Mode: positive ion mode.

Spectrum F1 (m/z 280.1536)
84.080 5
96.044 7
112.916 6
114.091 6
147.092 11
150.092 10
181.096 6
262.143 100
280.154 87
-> Ion formula C15H22NO4+; adduct and structure open. Estimated probability 0.99. Retention time: 2.2 min.
Peaks:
84.080 C5H10N+
96.044 C5H6NO+
114.091 C6H12NO+
150.092 C9H12NO+
262.143 C15H20NO3+
280.154 C15H22NO4+ (precursor)

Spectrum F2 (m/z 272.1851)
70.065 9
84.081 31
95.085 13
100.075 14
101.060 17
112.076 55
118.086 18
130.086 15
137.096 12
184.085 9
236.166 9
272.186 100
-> Ion formula C14H26NO4+; adduct and structure open. Estimated probability 0.99. Retention time: 2.2 min.
Peaks:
70.065 C4H8N+
84.081 C5H10N+
95.085 C7H11+
100.075 C5H10NO+
101.060 C5H9O2+
112.076 C6H10NO+
118.086 C5H12NO2+
130.086 C6H12NO2+
137.096 C9H13O+
272.186 C14H26NO4+ (precursor)

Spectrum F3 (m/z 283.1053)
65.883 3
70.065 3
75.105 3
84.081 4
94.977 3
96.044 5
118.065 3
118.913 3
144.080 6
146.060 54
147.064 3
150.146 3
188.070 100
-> Ion formula C16H15N2O3+; adduct and structure open. Estimated probability 0.94. Retention time: 2.3 min.
Chance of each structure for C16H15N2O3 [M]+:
O=C(O)C(Cc1c[nH]c2ccccc12)[n+]1cccc(O)c1 (in silico) 23%
something else 77%
Peaks:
96.044 C5H6NO+
144.080 C10H10N+
146.060 C9H8NO+
188.070 C11H10NO2+

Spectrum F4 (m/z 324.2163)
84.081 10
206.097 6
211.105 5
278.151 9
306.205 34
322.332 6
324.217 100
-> Ion formula probably C18H30NO4+. Estimated probability 0.89. Retention time: 2.1 min.
Chance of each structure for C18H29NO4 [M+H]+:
CCC(O)c1ccc(OCC(O)CN2CCCCC2)c(OC)c1 17%
C=CCOC1CCCN(C(=O)CC(C(=O)O)C2CCCCC2)C1 4%
something else 79%
Peaks:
84.081 C5H10N+
278.151 C16H22O4+•
306.205 C18H28NO3+
324.217 C18H30NO4+ (precursor)

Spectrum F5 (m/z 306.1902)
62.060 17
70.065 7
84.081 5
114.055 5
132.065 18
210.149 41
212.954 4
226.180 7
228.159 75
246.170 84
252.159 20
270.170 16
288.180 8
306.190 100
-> Likely formula C14H27NO6 ([M+H]+, ion C14H28NO6+). Estimated probability 0.99. Retention time: 2.2 min.
Peaks:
62.060 C2H8NO+
70.065 C4H8N+
84.081 C5H10N+
114.055 C5H8NO2+
132.065 C5H10NO3+
210.149 C12H20NO2+
226.180 C13H24NO2+
228.159 C12H22NO3+
246.170 C12H24NO4+
252.159 C14H22NO3+
270.170 C14H24NO4+
288.180 C14H26NO5+
306.190 C14H28NO6+ (precursor)

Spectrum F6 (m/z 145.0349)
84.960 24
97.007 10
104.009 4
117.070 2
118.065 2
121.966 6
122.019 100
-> No annotation. Retention time: 2.0 min.

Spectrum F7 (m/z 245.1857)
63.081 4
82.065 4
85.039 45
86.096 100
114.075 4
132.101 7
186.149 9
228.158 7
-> Likely formula C12H24N2O3 ([M+H]+, ion C12H25N2O3+). Estimated probability 0.97. Retention time: 2.0 min.
Chance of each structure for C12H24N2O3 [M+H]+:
H-Leu-Ile-OH, CCC(C)C(NC(=O)C(N)CC(C)C)C(=O)O 8%
Leucylleucine, CC(C)CC(N)C(=O)NC(CC(C)C)C(=O)O 5%
something else 87%
Peaks:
85.039 C3H5N2O+
86.096 C5H12N+
132.101 C6H14NO2+
186.149 C10H20NO2+

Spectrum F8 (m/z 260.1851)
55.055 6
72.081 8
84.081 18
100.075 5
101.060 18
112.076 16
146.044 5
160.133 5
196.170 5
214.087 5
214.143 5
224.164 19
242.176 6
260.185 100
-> Ion formula C13H26NO4+; adduct and structure open. Estimated probability 1.00. Retention time: 2.3 min.
Peaks:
55.055 C4H7+
72.081 C4H10N+
84.081 C5H10N+
100.075 C5H10NO+
101.060 C5H9O2+
112.076 C6H10NO+
146.044 C5H8NO4+
160.133 C8H18NO2+
196.170 C12H22NO+
214.143 C11H20NO3+
224.164 C13H22NO2+
260.185 C13H26NO4+ (precursor)

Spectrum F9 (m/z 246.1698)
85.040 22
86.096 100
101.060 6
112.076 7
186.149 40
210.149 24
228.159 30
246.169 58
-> Ion formula C12H24NO4+; adduct and structure open. Estimated probability 1.00. Retention time: 2.0 min.
Peaks:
86.096 C5H12N+
101.060 C5H9O2+
112.076 C6H10NO+
186.149 C10H20NO2+
210.149 C12H20NO2+
228.159 C12H22NO3+
246.169 C12H24NO4+ (precursor)

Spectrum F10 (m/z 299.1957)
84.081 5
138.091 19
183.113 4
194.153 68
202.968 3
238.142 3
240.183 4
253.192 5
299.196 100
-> Ion formula probably C15H27N2O4+. Estimated probability 0.89. Retention time: 2.2 min.
Peaks:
84.081 C5H10N+
138.091 C8H12NO+
183.113 C9H15N2O2+
194.153 C12H20NO+
299.196 C15H27N2O4+ (precursor)

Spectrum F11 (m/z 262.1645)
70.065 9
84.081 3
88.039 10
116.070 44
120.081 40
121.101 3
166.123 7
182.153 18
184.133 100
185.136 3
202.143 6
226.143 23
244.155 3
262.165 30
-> Likely formula C12H23NO5 ([M+H]+, ion C12H24NO5+). Estimated probability 1.00. Retention time: 2.2 min.
Peaks:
70.065 C4H8N+
88.039 C3H6NO2+
116.070 C5H10NO2+
120.081 C8H10N+
166.123 C10H16NO+
182.153 C11H20NO+
184.133 C10H18NO2+
202.143 C10H20NO3+
226.143 C12H20NO3+
262.165 C12H24NO5+ (precursor)

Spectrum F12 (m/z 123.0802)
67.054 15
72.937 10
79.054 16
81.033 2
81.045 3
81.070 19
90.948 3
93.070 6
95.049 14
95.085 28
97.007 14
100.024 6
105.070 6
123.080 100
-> Ion formula C8H11O+; adduct and structure open. Estimated probability 1.00. Retention time: 2.1 min.
Peaks:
67.054 C5H7+
79.054 C6H7+
81.033 C5H5O+
81.070 C6H9+
93.070 C7H9+
95.049 C6H7O+
95.085 C7H11+
105.070 C8H9+
123.080 C8H11O+ (precursor)

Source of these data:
Species: Mus musculus
Acquired on: Q Exactive
Study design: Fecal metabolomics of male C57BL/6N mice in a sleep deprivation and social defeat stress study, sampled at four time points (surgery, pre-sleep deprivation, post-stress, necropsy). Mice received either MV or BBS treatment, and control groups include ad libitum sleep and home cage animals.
Strain: C57BL/6N
Latitude and longitude as deposited: 42.06 N, 87.67 W
Material: stool
Treatment: MV
Method: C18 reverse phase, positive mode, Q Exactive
Time: pre sleep deprivation
Sleep: sleep deprivation
Extract: methanol-water (1:1)
Project: ONR Primary - Stool
MassIVE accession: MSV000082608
